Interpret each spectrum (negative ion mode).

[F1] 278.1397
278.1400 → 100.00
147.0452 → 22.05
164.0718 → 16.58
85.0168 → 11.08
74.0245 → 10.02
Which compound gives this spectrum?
Ion C15H20NO4-, likely [M-H]- of C15H21NO4; structure open. Class: Carboxylic acids and derivatives. (p = 0.99).
Fragment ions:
- 74.0245: C2H4NO2-
- 147.0452: C9H7O2-
- 164.0718: C9H10NO2-
- 278.1400: C15H20NO4- precursor
Structure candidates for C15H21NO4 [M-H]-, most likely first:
- CC(C)(C)OCC(=O)NC(Cc1ccccc1)C(=O)O: 0.15
- CC(C)CC(O)C(=O)NC(Cc1ccccc1)C(=O)O: 0.09
- 2-[(2-butoxyacetyl)amino]-3-phenylpropanoic acid, CCCCOCC(=O)NC(Cc1ccccc1)C(=O)O: 0.04
- something else: 0.72

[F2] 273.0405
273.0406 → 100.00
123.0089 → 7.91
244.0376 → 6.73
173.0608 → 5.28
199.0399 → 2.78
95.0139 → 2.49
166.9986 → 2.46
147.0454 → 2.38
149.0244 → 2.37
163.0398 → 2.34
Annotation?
The ion is C14H9O6-. (p = 1.00).
Fragment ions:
- 95.0139: C5H3O2-
- 149.0244: C8H5O3-
- 173.0608: C11H9O2-
- 199.0399: C12H7O3-
- 244.0376: C13H8O5-•
- 273.0406: C14H9O6- precursor

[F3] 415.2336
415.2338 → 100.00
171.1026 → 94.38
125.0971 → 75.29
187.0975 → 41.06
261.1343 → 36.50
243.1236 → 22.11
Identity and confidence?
The ion is C21H35O8-. Class: Fatty Acyls. (p = 1.00).
Fragment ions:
- 125.0971: C8H13O-
- 171.1026: C9H15O3-
- 187.0975: C9H15O4-
- 243.1236: C12H19O5-
- 261.1343: C12H21O6-
- 415.2338: C21H35O8- precursor

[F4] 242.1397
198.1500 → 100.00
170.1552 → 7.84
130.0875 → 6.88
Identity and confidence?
Ion C12H20NO4-, likely [M-H]- of C12H21NO4; structure open. Class: Carboxylic acids and derivatives. (p = 0.99).
Fragment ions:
- 130.0875: C6H12NO2-
- 170.1552: C10H20NO-
- 198.1500: C11H20NO2-

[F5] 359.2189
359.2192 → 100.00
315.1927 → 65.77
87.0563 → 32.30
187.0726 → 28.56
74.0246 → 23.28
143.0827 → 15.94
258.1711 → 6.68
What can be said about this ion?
Ion C17H31N2O6-, likely [M-H]- of C17H32N2O6; structure open. Class: Carboxylic acids and derivatives. (p = 0.99).
Fragment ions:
- 74.0246: C2H4NO2-
- 87.0563: C3H7N2O-
- 143.0827: C6H11N2O2-
- 187.0726: C7H11N2O4-
- 258.1711: C13H24NO4-
- 315.1927: C15H27N2O5-
- 359.2192: C17H31N2O6- precursor
Structure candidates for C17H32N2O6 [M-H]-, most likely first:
- CCCCCCCCC(O)CC(=O)NCC(=O)NC(C(=O)O)C(C)O (in silico): 0.06
- CCCCCCCC(O)CC(=O)NC(C)C(=O)NC(C(=O)O)C(C)O (in silico): 0.06
- something else: 0.88

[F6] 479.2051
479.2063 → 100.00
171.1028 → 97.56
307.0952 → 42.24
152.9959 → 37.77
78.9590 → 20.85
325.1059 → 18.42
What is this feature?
The ion is C21H36O10P-. Class: Glycerophospholipids. (p = 0.98).
Fragment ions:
- 78.9590: O3P-
- 152.9959: C3H6O5P-
- 171.1028: C9H15O3-
- 307.0952: C12H20O7P-
- 325.1059: C12H22O8P-
- 479.2063: C21H36O10P- precursor

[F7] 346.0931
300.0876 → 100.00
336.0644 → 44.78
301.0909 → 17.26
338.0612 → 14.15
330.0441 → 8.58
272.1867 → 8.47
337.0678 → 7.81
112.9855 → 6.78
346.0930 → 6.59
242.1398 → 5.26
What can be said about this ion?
The ion is C17H16NO7-. (p = 0.94).
Fragment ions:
- 300.0876: C16H14NO5-
- 346.0930: C17H16NO7- precursor

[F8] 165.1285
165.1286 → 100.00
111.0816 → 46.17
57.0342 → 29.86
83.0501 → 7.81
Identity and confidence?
Ion C11H17O-, likely [M-H]- of C11H18O; structure open. (p = 0.95).
Fragment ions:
- 57.0342: C3H5O-
- 83.0501: C5H7O-
- 111.0816: C7H11O-
- 165.1286: C11H17O- precursor

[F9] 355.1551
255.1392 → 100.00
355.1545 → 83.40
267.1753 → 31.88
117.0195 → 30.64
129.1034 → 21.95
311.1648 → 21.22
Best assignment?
Best ion formula, uncertain: C21H23O5-. (p = 0.53).
Fragment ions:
- 117.0195: C4H5O4-
- 255.1392: C17H19O2-
- 267.1753: C19H23O-
- 311.1648: C20H23O3-
- 355.1545: C21H23O5- precursor

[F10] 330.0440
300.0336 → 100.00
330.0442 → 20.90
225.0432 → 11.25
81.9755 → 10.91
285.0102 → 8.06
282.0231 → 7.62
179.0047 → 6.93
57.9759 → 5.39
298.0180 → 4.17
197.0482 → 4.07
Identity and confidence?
The ion is C16H12NO5S-. (p = 0.96).
Fragment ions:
- 57.9759: CNS-
- 81.9755: C3NS-
- 225.0432: C13H7NO3-•
- 282.0231: C15H8NO3S-
- 298.0180: C15H8NO4S-
- 300.0336: C15H10NO4S-
- 330.0442: C16H12NO5S- precursor

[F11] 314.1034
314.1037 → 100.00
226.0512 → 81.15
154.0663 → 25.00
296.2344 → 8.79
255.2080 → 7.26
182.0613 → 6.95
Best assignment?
Best ion formula, uncertain: C17H16NO5-. (p = 0.53).
Fragment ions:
- 154.0663: C11H8N-
- 182.0613: C12H8NO-
- 226.0512: C13H8NO3-
- 314.1037: C17H16NO5- precursor

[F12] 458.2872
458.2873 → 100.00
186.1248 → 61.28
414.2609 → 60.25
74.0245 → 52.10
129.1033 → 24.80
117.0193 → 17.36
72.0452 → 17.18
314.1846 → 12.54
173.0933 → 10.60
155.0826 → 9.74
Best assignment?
Ion C22H40N3O7-, likely [M-H]- of C22H41N3O7; structure open. (p = 0.93).
Fragment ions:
- 72.0452: C3H6NO-
- 74.0245: C2H4NO2-
- 117.0193: C4H5O4-
- 129.1033: C6H13N2O-
- 155.0826: C7H11N2O2-
- 173.0933: C7H13N2O3-
- 186.1248: C8H16N3O2-
- 314.1846: C15H26N2O5-•
- 414.2609: C20H36N3O6-
- 458.2873: C22H40N3O7- precursor

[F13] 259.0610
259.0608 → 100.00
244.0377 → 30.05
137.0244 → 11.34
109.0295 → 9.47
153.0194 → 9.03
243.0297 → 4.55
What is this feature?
The ion is C14H11O5-. (p = 1.00).
Fragment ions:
- 109.0295: C6H5O2-
- 137.0244: C7H5O3-
- 153.0194: C7H5O4-
- 243.0297: C13H7O5-
- 244.0377: C13H8O5-•
- 259.0608: C14H11O5- precursor

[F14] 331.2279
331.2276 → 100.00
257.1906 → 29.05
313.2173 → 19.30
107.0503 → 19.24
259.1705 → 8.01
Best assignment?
The ion is C21H31O3-. (p = 1.00).
Fragment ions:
- 107.0503: C7H7O-
- 257.1906: C18H25O-
- 259.1705: C17H23O2-
- 313.2173: C21H29O2-
- 331.2276: C21H31O3- precursor

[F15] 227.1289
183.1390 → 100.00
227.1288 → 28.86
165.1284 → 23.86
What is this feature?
The ion is C12H19O4-. Class: Fatty Acyls. (p = 1.00).
Fragment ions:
- 165.1284: C11H17O-
- 183.1390: C11H19O2-
- 227.1288: C12H19O4- precursor

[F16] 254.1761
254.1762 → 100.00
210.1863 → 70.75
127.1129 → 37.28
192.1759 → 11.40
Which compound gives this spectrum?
Ion C14H24NO3-, likely [M-H]- of C14H25NO3; structure open. (p = 0.94).
Fragment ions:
- 127.1129: C8H15O-
- 192.1759: C13H22N-
- 210.1863: C13H24NO-
- 254.1762: C14H24NO3- precursor

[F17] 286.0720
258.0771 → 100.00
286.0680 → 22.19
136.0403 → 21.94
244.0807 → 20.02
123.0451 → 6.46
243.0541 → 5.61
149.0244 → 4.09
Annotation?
Ion C15H12NO5-, likely [M-H]- of C15H13NO5; structure open. (p = 0.94).
Fragment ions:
- 123.0451: C7H7O2-
- 136.0403: C7H6NO2-
- 149.0244: C8H5O3-
- 258.0771: C14H12NO4-
Structure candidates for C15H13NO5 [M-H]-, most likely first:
- N-(1,3-benzodioxol-5-yl)-2-hydroxy-4-methoxybenzamide, COc1ccc(C(=O)Nc2ccc3c(c2)OCO3)c(O)c1: 0.22
- something else: 0.78

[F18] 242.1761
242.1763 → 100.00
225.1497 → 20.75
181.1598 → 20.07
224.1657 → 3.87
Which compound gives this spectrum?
Ion C13H24NO3-, likely [M-H]- of C13H25NO3; structure open. Class: Fatty Acyls. (p = 1.00).
Fragment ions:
- 181.1598: C12H21O-
- 224.1657: C13H22NO2-
- 225.1497: C13H21O3-
- 242.1763: C13H24NO3- precursor
Structure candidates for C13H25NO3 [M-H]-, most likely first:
- 13-amino-13-oxotridecanoic acid, NC(=O)CCCCCCCCCCCC(=O)O (in silico): 0.17
- something else: 0.83

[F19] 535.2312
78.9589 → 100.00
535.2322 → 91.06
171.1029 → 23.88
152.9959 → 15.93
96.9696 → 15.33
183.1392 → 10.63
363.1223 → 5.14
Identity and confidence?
Ion C24H40O11P-, likely [M-H]- of C24H41O11P; structure open. Class: Glycerophospholipids. (p = 0.96).
Fragment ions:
- 78.9589: O3P-
- 96.9696: H2O4P-
- 152.9959: C3H6O5P-
- 171.1029: C9H15O3-
- 183.1392: C11H19O2-
- 363.1223: C15H24O8P-
- 535.2322: C24H40O11P- precursor

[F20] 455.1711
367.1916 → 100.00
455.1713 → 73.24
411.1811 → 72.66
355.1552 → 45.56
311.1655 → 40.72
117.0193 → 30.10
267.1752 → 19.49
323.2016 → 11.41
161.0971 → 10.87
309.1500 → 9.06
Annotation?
The ion is C25H27O8-. Class: Furopyrans. (p = 1.00).
Fragment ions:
- 117.0193: C4H5O4-
- 161.0971: C11H13O-
- 267.1752: C19H23O-
- 309.1500: C20H21O3-
- 311.1655: C20H23O3-
- 323.2016: C22H27O2-
- 355.1552: C21H23O5-
- 367.1916: C23H27O4-
- 411.1811: C24H27O6-
- 455.1713: C25H27O8- precursor

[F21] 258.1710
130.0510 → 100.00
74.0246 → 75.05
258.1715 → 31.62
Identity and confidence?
Ion C13H24NO4-, likely [M-H]- of C13H25NO4; structure open. Class: Carboxylic acids and derivatives. (p = 0.99).
Fragment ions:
- 74.0246: C2H4NO2-
- 130.0510: C5H8NO3-
- 258.1715: C13H24NO4- precursor

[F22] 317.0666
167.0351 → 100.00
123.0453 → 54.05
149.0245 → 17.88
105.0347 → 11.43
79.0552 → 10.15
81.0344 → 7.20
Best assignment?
[M-H]- of C16H14O7: Cc1cc(O)cc(O)c1C(=O)Oc1cc(O)cc(C)c1C(=O)O, or an isomer much like it. Class: Depsides and depsidones. (p = 0.93).
Fragment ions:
- 79.0552: C6H7-
- 81.0344: C5H5O-
- 105.0347: C7H5O-
- 123.0453: C7H7O2-
- 149.0245: C8H5O3-
- 167.0351: C8H7O4-
Structure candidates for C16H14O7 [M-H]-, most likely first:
- Lecanoric Acid, Cc1cc(OC(=O)c2c(C)cc(O)cc2O)cc(O)c1C(=O)O: 0.30
- Cc1cc(O)cc(O)c1C(=O)Oc1cc(O)cc(C)c1C(=O)O: 0.08
- something else: 0.62

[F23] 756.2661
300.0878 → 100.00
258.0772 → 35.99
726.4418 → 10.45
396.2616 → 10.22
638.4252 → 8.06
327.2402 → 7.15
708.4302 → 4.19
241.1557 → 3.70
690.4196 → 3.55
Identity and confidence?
No confident match or formula.

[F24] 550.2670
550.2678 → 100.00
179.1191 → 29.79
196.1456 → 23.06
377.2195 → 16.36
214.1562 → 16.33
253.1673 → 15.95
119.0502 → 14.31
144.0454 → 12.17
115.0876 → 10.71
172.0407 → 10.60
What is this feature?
Ion C29H36N5O6-, likely [M-H]- of C29H37N5O6; structure open. (p = 0.97).
Fragment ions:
- 115.0876: C5H11N2O-
- 119.0502: C8H7O-
- 144.0454: C9H6NO-
- 172.0407: C10H6NO2-
- 179.1191: C10H15N2O-
- 196.1456: C10H18N3O-
- 214.1562: C10H20N3O2-
- 253.1673: C12H21N4O2-
- 377.2195: C19H29N4O4-
- 550.2678: C29H36N5O6- precursor

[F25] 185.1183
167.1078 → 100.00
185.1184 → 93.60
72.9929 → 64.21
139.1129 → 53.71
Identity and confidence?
The ion is C10H17O3-. (p = 1.00).
Fragment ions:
- 72.9929: C2HO3-
- 139.1129: C9H15O-
- 167.1078: C10H15O2-
- 185.1184: C10H17O3- precursor

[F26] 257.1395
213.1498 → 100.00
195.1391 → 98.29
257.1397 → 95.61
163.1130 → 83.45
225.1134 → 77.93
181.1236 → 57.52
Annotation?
Ion C13H21O5-, likely [M-H]- of C13H22O5; structure open. (p = 0.99).
Fragment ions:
- 163.1130: C11H15O-
- 181.1236: C11H17O2-
- 195.1391: C12H19O2-
- 213.1498: C12H21O3-
- 225.1134: C12H17O4-
- 257.1397: C13H21O5- precursor

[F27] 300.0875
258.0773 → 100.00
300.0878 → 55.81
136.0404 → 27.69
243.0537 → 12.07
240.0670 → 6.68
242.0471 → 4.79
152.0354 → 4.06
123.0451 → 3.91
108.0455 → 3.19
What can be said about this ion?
The ion is C16H14NO5-. Class: Benzene and substituted derivatives. (p = 1.00).
Fragment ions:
- 136.0404: C7H6NO2-
- 152.0354: C7H6NO3-
- 240.0670: C14H10NO3-
- 243.0537: C13H9NO4-•
- 258.0773: C14H12NO4-
- 300.0878: C16H14NO5- precursor

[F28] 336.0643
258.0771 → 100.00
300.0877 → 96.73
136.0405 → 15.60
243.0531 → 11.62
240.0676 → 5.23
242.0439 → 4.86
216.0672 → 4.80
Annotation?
Ion C16H15ClNO5-, likely [M+Cl]- of C16H15NO5; structure open. Class: Benzene and substituted derivatives. (p = 0.98).
Fragment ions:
- 136.0405: C7H6NO2-
- 216.0672: C12H10NO3-
- 240.0676: C14H10NO3-
- 243.0531: C13H9NO4-•
- 258.0771: C14H12NO4-
- 300.0877: C16H14NO5-

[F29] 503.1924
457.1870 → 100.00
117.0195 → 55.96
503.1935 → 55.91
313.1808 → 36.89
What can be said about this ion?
The ion is C26H31O10-. (p = 1.00).
Fragment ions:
- 117.0195: C4H5O4-
- 313.1808: C20H25O3-
- 457.1870: C25H29O8-
- 503.1935: C26H31O10- precursor

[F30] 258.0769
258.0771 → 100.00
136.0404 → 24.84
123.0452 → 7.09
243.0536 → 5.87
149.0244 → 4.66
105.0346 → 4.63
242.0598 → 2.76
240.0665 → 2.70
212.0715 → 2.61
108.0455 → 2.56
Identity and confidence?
The ion is C14H12NO4-. (p = 1.00).
Fragment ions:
- 105.0346: C7H5O-
- 108.0455: C6H6NO-
- 123.0452: C7H7O2-
- 136.0404: C7H6NO2-
- 149.0244: C8H5O3-
- 212.0715: C13H10NO2-
- 240.0665: C14H10NO3-
- 243.0536: C13H9NO4-•
- 258.0771: C14H12NO4- precursor
